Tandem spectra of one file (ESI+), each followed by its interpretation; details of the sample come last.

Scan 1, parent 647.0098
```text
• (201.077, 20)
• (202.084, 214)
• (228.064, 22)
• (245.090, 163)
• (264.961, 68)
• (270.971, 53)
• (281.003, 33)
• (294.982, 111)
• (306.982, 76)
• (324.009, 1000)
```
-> The ion is C22H21Br2N10O4+. Class: Pyrroloazepines. Estimated probability 0.98. Elutes at 84 s.
Peak formulas, by exact mass: 324.009 C11H11BrN5O2+ | 306.982 C11H8BrN4O2+ | 294.982 C10H8BrN4O2+ | 270.971 C9H8BrN2O3+ | 264.961 C10H6BrN2O2+ | 245.090 C11H11N5O2+• | 202.084 C10H10N4O+•

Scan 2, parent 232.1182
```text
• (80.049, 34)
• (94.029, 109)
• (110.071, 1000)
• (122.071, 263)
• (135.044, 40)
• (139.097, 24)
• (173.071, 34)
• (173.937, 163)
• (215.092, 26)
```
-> The ion is C11H14N5O+. Possibly formed in the source. Estimated probability 0.92. Elutes at 107 s.
Peak formulas, by exact mass: 122.071 C6H8N3+ | 110.071 C5H8N3+ | 94.029 C5H4NO+

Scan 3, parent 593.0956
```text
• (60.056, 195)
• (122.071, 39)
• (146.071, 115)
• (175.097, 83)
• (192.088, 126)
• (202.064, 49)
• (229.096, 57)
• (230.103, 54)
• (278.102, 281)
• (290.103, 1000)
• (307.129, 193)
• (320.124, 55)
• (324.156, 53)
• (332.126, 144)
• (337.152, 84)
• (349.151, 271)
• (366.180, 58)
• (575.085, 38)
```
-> Not annotated. Elutes at 88 s.

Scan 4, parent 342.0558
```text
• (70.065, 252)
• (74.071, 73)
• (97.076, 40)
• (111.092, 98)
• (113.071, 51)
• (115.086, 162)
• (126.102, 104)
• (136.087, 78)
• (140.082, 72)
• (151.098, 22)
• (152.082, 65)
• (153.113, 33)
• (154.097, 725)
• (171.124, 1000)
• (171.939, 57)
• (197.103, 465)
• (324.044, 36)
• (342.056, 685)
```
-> Ion C12H17BrN5O2+, likely [M+H]+ of C12H16BrN5O2; structure open. Estimated probability 0.81. Elutes at 116 s.
Peak formulas, by exact mass: 342.056 C12H17BrN5O2+ (precursor) | 197.103 C8H13N4O2+ | 171.939 C5H3BrNO+ | 171.124 C7H15N4O+ | 154.097 C7H12N3O+ | 152.082 C7H10N3O+ | 140.082 C6H10N3O+ | 136.087 C7H10N3+ | 126.102 C6H12N3+ | 115.086 C5H11N2O+ | 113.071 C5H9N2O+ | 111.092 C6H11N2+ | 97.076 C5H9N2+ | 70.065 C4H8N+
Candidates for C12H16BrN5O2 [M+H]+, with the chance of each: CN1C(=N)NC(=O)C1CCCNC(=O)c1cc(Br)c[nH]1 (in silico): 16% | other: 84%

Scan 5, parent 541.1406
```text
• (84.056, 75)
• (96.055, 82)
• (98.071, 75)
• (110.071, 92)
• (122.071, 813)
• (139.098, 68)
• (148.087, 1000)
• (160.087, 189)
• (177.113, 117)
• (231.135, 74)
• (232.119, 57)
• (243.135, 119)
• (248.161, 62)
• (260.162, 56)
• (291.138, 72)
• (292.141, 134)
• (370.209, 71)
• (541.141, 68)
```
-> [M+H]+ of C22H25BrN10O2; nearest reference Nc1nc(C2C(CNC(=O)c3cc(Br)c[nH]3)C(CNC(=O)c3ccc[nH]3)C2c2cnc(N)[nH]2)c[nH]1, or a close isomer. Elutes at 96 s.
Peak formulas, by exact mass: 541.141 C22H26BrN10O2+ (precursor) | 370.209 C17H24N9O+ | 260.162 C12H18N7+ | 248.161 C11H18N7+ | 243.135 C12H15N6+ | 231.135 C11H15N6+ | 160.087 C9H10N3+ | 148.087 C8H10N3+ | 139.098 C6H11N4+ | 122.071 C6H8N3+ | 110.071 C5H8N3+ | 98.071 C4H8N3+ | 96.055 C4H6N3+

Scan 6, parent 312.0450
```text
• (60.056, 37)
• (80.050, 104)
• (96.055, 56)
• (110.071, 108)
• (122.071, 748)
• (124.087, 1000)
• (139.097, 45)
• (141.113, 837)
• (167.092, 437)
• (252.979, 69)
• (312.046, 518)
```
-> Ion C11H15BrN5O+, likely [M+H]+ of C11H14BrN5O; structure open. Estimated probability 0.97. Elutes at 96 s.
Peak formulas, by exact mass: 312.046 C11H15BrN5O+ (precursor) | 167.092 C7H11N4O+ | 141.113 C6H13N4+ | 139.097 C6H11N4+ | 124.087 C6H10N3+ | 122.071 C6H8N3+ | 110.071 C5H8N3+ | 96.055 C4H6N3+ | 80.050 C5H6N+

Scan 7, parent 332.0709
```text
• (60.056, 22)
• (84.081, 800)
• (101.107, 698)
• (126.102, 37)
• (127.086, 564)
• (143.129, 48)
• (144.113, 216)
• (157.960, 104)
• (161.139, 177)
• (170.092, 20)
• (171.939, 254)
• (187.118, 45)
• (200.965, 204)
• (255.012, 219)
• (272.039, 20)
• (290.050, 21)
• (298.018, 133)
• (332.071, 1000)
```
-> Ion C11H19BrN5O2+, likely [M+H]+ of C11H18BrN5O2; structure open. Estimated probability 0.95. Elutes at 89 s.
Peak formulas, by exact mass: 332.071 C11H19BrN5O2+ (precursor) | 255.012 C10H12BrN2O+ loss of CH7N3O | 200.965 C6H6BrN2O+ | 187.118 C7H15N4O2+ | 171.939 C5H3BrNO+ | 161.139 C6H17N4O+ | 157.960 C5H5BrN+ | 144.113 C6H14N3O+ | 143.129 C6H15N4+ | 127.086 C6H11N2O+ | 126.102 C6H12N3+ | 101.107 C5H13N2+ | 84.081 C5H10N+

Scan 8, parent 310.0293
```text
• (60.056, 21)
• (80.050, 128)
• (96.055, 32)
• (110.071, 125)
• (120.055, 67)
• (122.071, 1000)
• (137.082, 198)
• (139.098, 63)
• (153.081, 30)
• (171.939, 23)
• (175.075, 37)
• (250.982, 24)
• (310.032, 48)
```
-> Tentative: N-[3-(2-amino-1H-imidazol-5-yl)prop-2-enyl]-4-bromo-1H-pyrrole-2-carboxamide (C11H12BrN5O, [M+H]+), Nc1nc(C=CCNC(=O)c2cc(Br)c[nH]2)c[nH]1, or a close isomer. Elutes at 91 s.
Peak formulas, by exact mass: 310.032 C11H13BrN5O+ (precursor) | 171.939 C5H3BrNO+ | 139.098 C6H11N4+ | 137.082 C6H9N4+ | 122.071 C6H8N3+ | 120.055 C6H6N3+ | 110.071 C5H8N3+ | 96.055 C4H6N3+ | 80.050 C5H6N+

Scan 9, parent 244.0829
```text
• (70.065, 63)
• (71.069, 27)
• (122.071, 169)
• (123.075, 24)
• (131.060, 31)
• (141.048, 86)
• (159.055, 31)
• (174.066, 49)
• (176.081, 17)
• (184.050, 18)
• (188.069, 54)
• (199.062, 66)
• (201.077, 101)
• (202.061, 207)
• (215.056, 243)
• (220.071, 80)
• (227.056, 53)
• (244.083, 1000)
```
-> Ion C11H10N5O2+, likely [M+H]+ of C11H9N5O2; structure open. Estimated probability 0.98. Elutes at 80 s.
Peak formulas, by exact mass: 244.083 C11H10N5O2+ (precursor) | 227.056 C11H7N4O2+ loss of NH3 | 215.056 C10H7N4O2+ loss of CH3N | 202.061 C10H8N3O2+ loss of CH2N2 | 201.077 C10H9N4O+ loss of HNCO | 199.062 C10H7N4O+ loss of CH3NO | 188.069 C9H8N4O+• | 184.050 C10H6N3O+ loss of CH4N2O | 176.081 C9H10N3O+ loss of C2N2O | 174.066 C9H8N3O+ loss of C2H2N2O | 159.055 C9H7N2O+ loss of C2H3N3O | 131.060 C8H7N2+

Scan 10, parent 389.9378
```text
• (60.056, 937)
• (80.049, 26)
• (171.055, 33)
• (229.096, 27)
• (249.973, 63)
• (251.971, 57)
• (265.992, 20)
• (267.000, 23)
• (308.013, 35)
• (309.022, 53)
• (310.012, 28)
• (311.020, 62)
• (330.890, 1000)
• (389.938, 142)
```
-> Unassigned. Elutes at 117 s.

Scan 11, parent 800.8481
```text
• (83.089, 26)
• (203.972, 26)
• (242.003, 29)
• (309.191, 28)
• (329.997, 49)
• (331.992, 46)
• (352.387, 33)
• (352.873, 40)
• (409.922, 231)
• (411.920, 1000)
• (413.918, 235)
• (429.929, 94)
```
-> No confident match or formula. Elutes at 99 s.

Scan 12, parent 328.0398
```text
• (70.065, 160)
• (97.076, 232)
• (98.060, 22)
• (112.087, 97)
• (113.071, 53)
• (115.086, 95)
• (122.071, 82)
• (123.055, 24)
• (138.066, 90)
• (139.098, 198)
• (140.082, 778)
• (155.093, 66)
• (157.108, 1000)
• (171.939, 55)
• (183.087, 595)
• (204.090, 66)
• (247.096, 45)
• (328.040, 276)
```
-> Ion C11H15BrN5O2+, likely [M+H]+ of C11H14BrN5O2; structure open. Estimated probability 0.91. Elutes at 90 s.
Peak formulas, by exact mass: 328.040 C11H15BrN5O2+ (precursor) | 183.087 C7H11N4O2+ | 171.939 C5H3BrNO+ | 157.108 C6H13N4O+ | 155.093 C6H11N4O+ | 140.082 C6H10N3O+ | 139.098 C6H11N4+ | 138.066 C6H8N3O+ | 122.071 C6H8N3+ | 115.086 C5H11N2O+ | 113.071 C5H9N2O+ | 112.087 C5H10N3+ | 97.076 C5H9N2+ | 70.065 C4H8N+
Candidates for C11H14BrN5O2 [M+H]+, with the chance of each: NC1=NC(CCCNC(=O)c2cc(Br)c[nH]2)C(=O)N1 (in silico): 17% | other: 83%

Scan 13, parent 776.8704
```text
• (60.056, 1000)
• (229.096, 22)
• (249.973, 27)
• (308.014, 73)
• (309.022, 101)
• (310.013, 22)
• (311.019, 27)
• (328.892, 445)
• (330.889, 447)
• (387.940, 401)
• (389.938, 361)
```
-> No confident match or formula. Elutes at 119 s.

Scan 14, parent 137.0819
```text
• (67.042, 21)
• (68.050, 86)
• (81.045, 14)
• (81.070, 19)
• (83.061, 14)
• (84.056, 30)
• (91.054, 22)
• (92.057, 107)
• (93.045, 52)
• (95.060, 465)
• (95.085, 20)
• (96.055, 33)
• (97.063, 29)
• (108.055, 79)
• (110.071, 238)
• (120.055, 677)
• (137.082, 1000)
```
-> The ion is C6H9N4+. Estimated probability 1.00. Elutes at 94 s.
Peak formulas, by exact mass: 137.082 C6H9N4+ (precursor) | 120.055 C6H6N3+ loss of NH3 | 110.071 C5H8N3+ loss of HCN | 108.055 C5H6N3+ loss of CH3N | 96.055 C4H6N3+ loss of C2H3N | 95.060 C5H7N2+ loss of CH2N2 | 93.045 C5H5N2+ loss of CH4N2 | 84.056 C3H6N3+ loss of C3H3N | 68.050 C4H6N+ loss of C2H3N3

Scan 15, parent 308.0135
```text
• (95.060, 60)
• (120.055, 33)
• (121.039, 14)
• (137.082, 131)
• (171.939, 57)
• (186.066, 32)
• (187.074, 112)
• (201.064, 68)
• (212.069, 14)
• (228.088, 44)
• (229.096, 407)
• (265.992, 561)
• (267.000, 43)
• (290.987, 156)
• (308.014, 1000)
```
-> Ion C11H11BrN5O+, likely [M+H]+ of C11H10BrN5O; structure open. Estimated probability 0.94. Elutes at 116 s.
Peak formulas, by exact mass: 308.014 C11H11BrN5O+ (precursor) | 290.987 C11H8BrN4O+ loss of NH3 | 265.992 C10H9BrN3O+ loss of CH2N2 | 229.096 C11H11N5O+• | 228.088 C11H10N5O+ loss of HBr | 201.064 C9H7N5O+• | 187.074 C10H9N3O+• | 186.066 C10H8N3O+ | 171.939 C5H3BrNO+ | 137.082 C6H9N4+ | 120.055 C6H6N3+ | 95.060 C5H7N2+

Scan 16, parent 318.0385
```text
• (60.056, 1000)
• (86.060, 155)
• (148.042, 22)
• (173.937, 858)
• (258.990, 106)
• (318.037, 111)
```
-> No annotation. Elutes at 83 s.

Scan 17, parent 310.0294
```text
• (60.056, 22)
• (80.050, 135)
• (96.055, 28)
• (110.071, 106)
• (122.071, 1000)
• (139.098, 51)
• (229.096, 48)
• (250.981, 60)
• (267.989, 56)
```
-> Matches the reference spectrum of N-[3-(2-amino-1H-imidazol-5-yl)prop-2-enyl]-4-bromo-1H-pyrrole-2-carboxamide. Formula C11H12BrN5O, ion [M+H]+, structure Nc1nc(C=CCNC(=O)c2cc(Br)c[nH]2)c[nH]1. Elutes at 114 s.
Peak formulas, by exact mass: 139.098 C6H11N4+ (piece *NCC=Cc1c[nH]c(N)n1) | 122.071 C6H8N3+ (piece *CC=Cc1c[nH]c(N)n1) | 110.071 C5H8N3+ (piece *C=Cc1c[nH]c(N)n1) | 96.055 C4H6N3+ | 80.050 C5H6N+

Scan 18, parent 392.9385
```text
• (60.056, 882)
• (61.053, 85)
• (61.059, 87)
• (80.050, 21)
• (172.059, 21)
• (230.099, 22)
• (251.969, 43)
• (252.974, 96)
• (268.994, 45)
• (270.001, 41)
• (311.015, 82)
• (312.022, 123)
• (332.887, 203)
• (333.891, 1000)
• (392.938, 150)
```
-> Unassigned. Elutes at 119 s.

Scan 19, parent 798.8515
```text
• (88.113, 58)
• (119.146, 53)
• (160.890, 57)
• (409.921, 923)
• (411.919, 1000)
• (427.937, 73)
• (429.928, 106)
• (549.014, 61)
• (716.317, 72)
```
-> Unknown. Elutes at 100 s.

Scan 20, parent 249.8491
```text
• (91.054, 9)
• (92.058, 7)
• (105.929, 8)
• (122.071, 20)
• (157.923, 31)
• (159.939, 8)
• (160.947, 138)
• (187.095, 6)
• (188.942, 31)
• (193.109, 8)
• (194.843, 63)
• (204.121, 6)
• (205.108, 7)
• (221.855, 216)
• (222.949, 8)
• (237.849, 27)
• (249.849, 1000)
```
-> The ion is C5H2Br2NO+. Estimated probability 0.98. Elutes at 88 s.
Peak formulas, by exact mass: 249.849 C5H2Br2NO+ (precursor) | 221.855 C4H2Br2N+ loss of CO | 194.843 C3HBr2+ loss of C2HNO | 157.923 C4HBrNO+ loss of CHBr
Candidates for C5H3Br2NO2 [M+H-H2O]+, with the chance of each: 4,5-dibromo-1H-pyrrole-2-carboxylic acid, O=C(O)c1cc(Br)c(Br)[nH]1: 19% | other: 81%

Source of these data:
Source given for the study: environmental samples
Mass spectrometer: Q Exactive
Preparation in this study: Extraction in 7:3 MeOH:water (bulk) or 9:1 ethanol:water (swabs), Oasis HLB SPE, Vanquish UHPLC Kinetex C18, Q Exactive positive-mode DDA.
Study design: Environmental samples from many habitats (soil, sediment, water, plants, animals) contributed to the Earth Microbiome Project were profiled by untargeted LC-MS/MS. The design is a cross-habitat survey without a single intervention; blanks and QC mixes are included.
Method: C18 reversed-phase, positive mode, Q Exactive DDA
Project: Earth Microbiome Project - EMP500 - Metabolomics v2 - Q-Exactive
